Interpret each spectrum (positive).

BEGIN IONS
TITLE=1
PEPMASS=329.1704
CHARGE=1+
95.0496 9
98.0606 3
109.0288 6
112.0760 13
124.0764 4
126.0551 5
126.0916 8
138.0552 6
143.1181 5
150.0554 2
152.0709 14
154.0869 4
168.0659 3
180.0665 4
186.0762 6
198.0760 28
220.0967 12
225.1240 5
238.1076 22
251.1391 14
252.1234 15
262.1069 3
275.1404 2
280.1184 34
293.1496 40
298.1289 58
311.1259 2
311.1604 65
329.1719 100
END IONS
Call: Composition C15H25N2O6+; not identified further. Confidence 0.98. Retention 0.8 min.
Peaks:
m/z 329.1719 C15H25N2O6+ (precursor)
m/z 311.1604 C15H23N2O5+ loss of H2O
m/z 298.1289 C14H20NO6+ loss of CH5N
m/z 293.1496 C15H21N2O4+ loss of 2 H2O
m/z 280.1184 C14H18NO5+ loss of CH7NO
m/z 252.1234 C13H18NO4+ loss of C2H7NO2
m/z 251.1391 C13H19N2O3+ loss of C2H6O3
m/z 238.1076 C12H16NO4+ loss of C3H9NO2
m/z 225.1240 C11H17N2O3+
m/z 220.0967 C12H14NO3+
m/z 198.0760 C9H12NO4+
m/z 186.0762 C8H12NO4+
m/z 180.0665 C9H10NO3+
m/z 168.0659 C8H10NO3+
m/z 154.0869 C8H12NO2+
m/z 152.0709 C8H10NO2+
m/z 143.1181 C7H15N2O+
m/z 138.0552 C7H8NO2+
m/z 126.0916 C7H12NO+
m/z 126.0551 C6H8NO2+
m/z 124.0764 C7H10NO+
m/z 112.0760 C6H10NO+
m/z 109.0288 C6H5O2+
m/z 98.0606 C5H8NO+
m/z 95.0496 C6H7O+

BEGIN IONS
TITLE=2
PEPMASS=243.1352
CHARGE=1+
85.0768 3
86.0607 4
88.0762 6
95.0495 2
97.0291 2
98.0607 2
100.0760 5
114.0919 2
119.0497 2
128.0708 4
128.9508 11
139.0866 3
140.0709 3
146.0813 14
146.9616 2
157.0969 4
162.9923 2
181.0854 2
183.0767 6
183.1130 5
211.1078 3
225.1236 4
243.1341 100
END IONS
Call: Composition C11H19N2O4+; not identified further. Confidence 0.97. Retention 0.8 min.
Peaks:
m/z 243.1341 C11H19N2O4+ (precursor)
m/z 225.1236 C11H17N2O3+ loss of H2O
m/z 211.1078 C10H15N2O3+ loss of CH4O
m/z 183.1130 C9H15N2O2+ loss of C2H4O2
m/z 183.0767 C8H11N2O3+ loss of C3H8O
m/z 157.0969 C7H13N2O2+ loss of C4H6O2
m/z 146.0813 C6H12NO3+ loss of C5H7NO
m/z 140.0709 C7H10NO2+
m/z 139.0866 C7H11N2O+
m/z 128.0708 C6H10NO2+
m/z 119.0497 C8H7O+
m/z 114.0919 C6H12NO+
m/z 100.0760 C5H10NO+
m/z 98.0607 C5H8NO+
m/z 97.0291 C5H5O2+
m/z 95.0495 C6H7O+
m/z 88.0762 C4H10NO+
m/z 86.0607 C4H8NO+
m/z 85.0768 C4H9N2+

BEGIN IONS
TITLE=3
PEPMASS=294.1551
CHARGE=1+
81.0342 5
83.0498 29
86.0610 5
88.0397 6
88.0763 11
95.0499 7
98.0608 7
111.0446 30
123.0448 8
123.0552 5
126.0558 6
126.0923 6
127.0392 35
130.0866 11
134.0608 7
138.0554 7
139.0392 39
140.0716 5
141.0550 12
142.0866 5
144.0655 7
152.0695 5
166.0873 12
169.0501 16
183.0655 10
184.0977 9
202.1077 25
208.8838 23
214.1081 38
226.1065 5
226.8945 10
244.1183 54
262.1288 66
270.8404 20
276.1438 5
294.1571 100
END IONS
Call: Likely formula C12H23NO7 ([M+H]+, ion C12H24NO7+). Confidence 0.94. Retention 0.8 min.
Peaks:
m/z 294.1571 C12H24NO7+ (precursor)
m/z 262.1288 C11H20NO6+ loss of CH4O
m/z 244.1183 C11H18NO5+ loss of CH6O2
m/z 214.1081 C10H16NO4+ loss of C2H8O3
m/z 202.1077 C9H16NO4+ loss of C3H8O3
m/z 184.0977 C9H14NO3+
m/z 183.0655 C9H11O4+
m/z 166.0873 C9H12NO2+
m/z 144.0655 C6H10NO3+
m/z 142.0866 C7H12NO2+
m/z 141.0550 C7H9O3+
m/z 140.0716 C7H10NO2+
m/z 139.0392 C7H7O3+
m/z 138.0554 C7H8NO2+
m/z 134.0608 C8H8NO+
m/z 130.0866 C6H12NO2+
m/z 127.0392 C6H7O3+
m/z 126.0923 C7H12NO+
m/z 126.0558 C6H8NO2+
m/z 123.0448 C7H7O2+
m/z 111.0446 C6H7O2+
m/z 98.0608 C5H8NO+
m/z 95.0499 C6H7O+
m/z 88.0763 C4H10NO+
m/z 88.0397 C3H6NO2+
m/z 86.0610 C4H8NO+
m/z 83.0498 C5H7O+
m/z 81.0342 C5H5O+

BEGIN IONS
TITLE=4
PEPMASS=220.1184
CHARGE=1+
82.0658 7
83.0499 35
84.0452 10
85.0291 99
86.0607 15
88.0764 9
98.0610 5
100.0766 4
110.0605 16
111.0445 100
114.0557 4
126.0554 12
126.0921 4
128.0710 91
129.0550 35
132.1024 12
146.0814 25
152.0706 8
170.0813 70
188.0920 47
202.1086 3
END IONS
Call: Likely formula C9H17NO5 ([M+H]+, ion C9H18NO5+). Confidence 1.00. Retention 0.9 min.
Peaks:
m/z 188.0920 C8H14NO4+ loss of CH4O
m/z 170.0813 C8H12NO3+ loss of CH6O2
m/z 152.0706 C8H10NO2+ loss of CH8O3
m/z 146.0814 C6H12NO3+ loss of C3H6O2
m/z 132.1024 C6H14NO2+ loss of C3H4O3
m/z 129.0550 C6H9O3+ loss of C3H9NO2
m/z 128.0710 C6H10NO2+ loss of C3H8O3
m/z 126.0921 C7H12NO+ loss of C2H6O4
m/z 126.0554 C6H8NO2+ loss of C3H10O3
m/z 111.0445 C6H7O2+
m/z 110.0605 C6H8NO+
m/z 100.0766 C5H10NO+
m/z 98.0610 C5H8NO+
m/z 88.0764 C4H10NO+
m/z 86.0607 C4H8NO+
m/z 85.0291 C4H5O2+
m/z 84.0452 C4H6NO+
m/z 83.0499 C5H7O+
m/z 82.0658 C5H8N+

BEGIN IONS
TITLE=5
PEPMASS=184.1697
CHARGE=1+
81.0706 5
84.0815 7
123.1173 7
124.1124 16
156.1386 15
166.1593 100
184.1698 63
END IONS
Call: Likely formula C11H21NO ([M+H]+, ion C11H22NO+). Confidence 0.84. Retention 1.0 min.
Peaks:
m/z 184.1698 C11H22NO+ (precursor)
m/z 166.1593 C11H20N+ loss of H2O
m/z 156.1386 C9H18NO+ loss of C2H4
m/z 124.1124 C8H14N+ loss of C3H8O
m/z 123.1173 C9H15+ loss of C2H7NO
m/z 84.0815 C5H10N+
m/z 81.0706 C6H9+

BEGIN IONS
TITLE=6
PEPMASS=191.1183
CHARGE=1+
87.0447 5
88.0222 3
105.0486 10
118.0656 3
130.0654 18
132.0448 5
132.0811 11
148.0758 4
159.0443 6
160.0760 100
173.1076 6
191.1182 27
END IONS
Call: [M+H]+, C11H14N2O, CN1CCC2(O)c3ccccc3NC12, alline [level 2]. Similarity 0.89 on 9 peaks. Retention 1.1 min.
Peaks:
m/z 191.1182 C11H15N2O+ (precursor)
m/z 173.1076 C11H13N2+ loss of H2O
m/z 160.0760 C10H10NO+ loss of CH5N
m/z 148.0758 C9H10NO+ loss of C2H5N
m/z 132.0811 C9H10N+ loss of C2H5NO
m/z 132.0448 C8H6NO+ loss of C3H9N
m/z 130.0654 C9H8N+ loss of C2H7NO
m/z 118.0656 C8H8N+ loss of C3H7NO

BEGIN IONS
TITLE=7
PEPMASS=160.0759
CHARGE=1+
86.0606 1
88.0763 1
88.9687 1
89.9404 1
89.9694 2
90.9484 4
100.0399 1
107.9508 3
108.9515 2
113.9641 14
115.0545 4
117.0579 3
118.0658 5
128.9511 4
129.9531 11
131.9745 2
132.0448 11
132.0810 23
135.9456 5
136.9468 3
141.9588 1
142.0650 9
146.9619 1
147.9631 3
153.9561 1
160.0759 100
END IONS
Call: Composition C10H10NO+; not identified further. Possibly formed in the source. Confidence 0.95. Retention 1.1 min.
Peaks:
m/z 160.0759 C10H10NO+ (precursor)
m/z 142.0650 C10H8N+ loss of H2O
m/z 132.0810 C9H10N+ loss of CO
m/z 132.0448 C8H6NO+ loss of C2H4
m/z 118.0658 C8H8N+ loss of C2H2O
m/z 117.0579 C8H7N+•
m/z 115.0545 C9H7+ loss of CH3NO

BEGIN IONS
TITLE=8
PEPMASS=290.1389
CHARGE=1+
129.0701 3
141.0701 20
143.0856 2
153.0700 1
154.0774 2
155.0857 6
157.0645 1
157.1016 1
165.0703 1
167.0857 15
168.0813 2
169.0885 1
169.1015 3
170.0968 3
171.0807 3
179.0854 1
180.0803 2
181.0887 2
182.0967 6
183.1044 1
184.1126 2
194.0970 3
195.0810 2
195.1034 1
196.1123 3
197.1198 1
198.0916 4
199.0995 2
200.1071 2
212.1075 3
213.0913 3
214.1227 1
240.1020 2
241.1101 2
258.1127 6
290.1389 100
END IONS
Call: Composition C16H20NO4+; not identified further. Confidence 1.00. Retention 1.2 min.
Peaks:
m/z 290.1389 C16H20NO4+ (precursor)
m/z 258.1127 C15H16NO3+ loss of CH4O
m/z 240.1020 C15H14NO2+ loss of CH6O2
m/z 214.1227 C14H16NO+ loss of C2H4O3
m/z 213.0913 C14H13O2+ loss of C2H7NO2
m/z 212.1075 C14H14NO+ loss of C2H6O3
m/z 200.1071 C13H14NO+ loss of C3H6O3
m/z 198.0916 C13H12NO+ loss of C3H8O3
m/z 196.1123 C14H14N+ loss of C2H6O4
m/z 195.0810 C14H11O+ loss of C2H9NO3
m/z 194.0970 C14H12N+ loss of C2H8O4
m/z 184.1126 C13H14N+
m/z 182.0967 C13H12N+
m/z 179.0854 C14H11+
m/z 171.0807 C12H11O+
m/z 170.0968 C12H12N+
m/z 169.1015 C13H13+
m/z 168.0813 C12H10N+
m/z 167.0857 C13H11+
m/z 165.0703 C13H9+
m/z 157.1016 C12H13+
m/z 157.0645 C11H9O+
m/z 155.0857 C12H11+
m/z 153.0700 C12H9+
m/z 143.0856 C11H11+
m/z 141.0701 C11H9+
m/z 129.0701 C10H9+

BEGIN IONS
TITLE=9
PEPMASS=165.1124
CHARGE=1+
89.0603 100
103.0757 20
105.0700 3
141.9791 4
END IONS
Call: Likely formula C7H16O4 ([M+H]+, ion C7H17O4+). Confidence 0.98. Retention 1.4 min.
Peaks:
m/z 103.0757 C5H11O2+ loss of C2H6O2
m/z 89.0603 C4H9O2+ loss of C3H8O2

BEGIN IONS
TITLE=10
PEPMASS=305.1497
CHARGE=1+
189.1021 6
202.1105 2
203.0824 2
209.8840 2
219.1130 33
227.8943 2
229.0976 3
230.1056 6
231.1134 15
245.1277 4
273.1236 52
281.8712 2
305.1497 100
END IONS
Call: Tentative composition C16H21N2O4+. This ion alone may not settle the call. Confidence 0.70. Retention 1.8 min.
Peaks:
m/z 305.1497 C16H21N2O4+ (precursor)
m/z 273.1236 C15H17N2O3+ loss of CH4O
m/z 231.1134 C13H15N2O2+ loss of C3H6O2
m/z 230.1056 C13H14N2O2+•
m/z 229.0976 C13H13N2O2+ loss of C3H8O2
m/z 219.1130 C12H15N2O2+ loss of C4H6O2
m/z 189.1021 C11H13N2O+

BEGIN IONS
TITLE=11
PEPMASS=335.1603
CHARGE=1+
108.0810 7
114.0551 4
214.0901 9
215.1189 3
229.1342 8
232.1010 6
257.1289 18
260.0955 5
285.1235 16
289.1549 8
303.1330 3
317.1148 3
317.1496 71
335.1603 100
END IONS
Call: Likely formula C17H22N2O5 ([M+H]+, ion C17H23N2O5+). Confidence 0.87. Retention 2.3 min.
Peaks:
m/z 335.1603 C17H23N2O5+ (precursor)
m/z 317.1496 C17H21N2O4+ loss of H2O
m/z 289.1549 C16H21N2O3+ loss of CH2O2
m/z 285.1235 C16H17N2O3+ loss of CH6O2
m/z 257.1289 C15H17N2O2+ loss of C2H6O3
m/z 229.1342 C14H17N2O+
m/z 114.0551 C5H8NO2+
m/z 108.0810 C7H10N+

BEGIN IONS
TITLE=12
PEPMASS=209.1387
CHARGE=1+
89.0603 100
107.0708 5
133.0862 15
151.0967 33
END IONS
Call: Likely formula C9H20O5 ([M+H]+, ion C9H21O5+). Confidence 0.97. Retention 2.3 min.
Peaks:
m/z 151.0967 C6H15O4+ loss of C3H6O
m/z 133.0862 C6H13O3+ loss of C3H8O2
m/z 107.0708 C4H11O3+
m/z 89.0603 C4H9O2+
Chance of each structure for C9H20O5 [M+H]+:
COCCOCCOCCOCCO 41%
3-[2-[2-(2-hydroxyethoxy)ethoxy]ethoxy]propan-1-ol, OCCCOCCOCCOCCO (in silico) 3%
something else 56%

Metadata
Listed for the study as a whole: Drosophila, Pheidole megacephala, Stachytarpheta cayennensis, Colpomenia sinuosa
Instrument: Q Exactive
This injection: extract: methanol (100%); material: seawater dissolved organic matter; method: C18 reverse phase, positive mode, Q Exactive; latitude and longitude as deposited: 21.64 N, 158.06 W
Data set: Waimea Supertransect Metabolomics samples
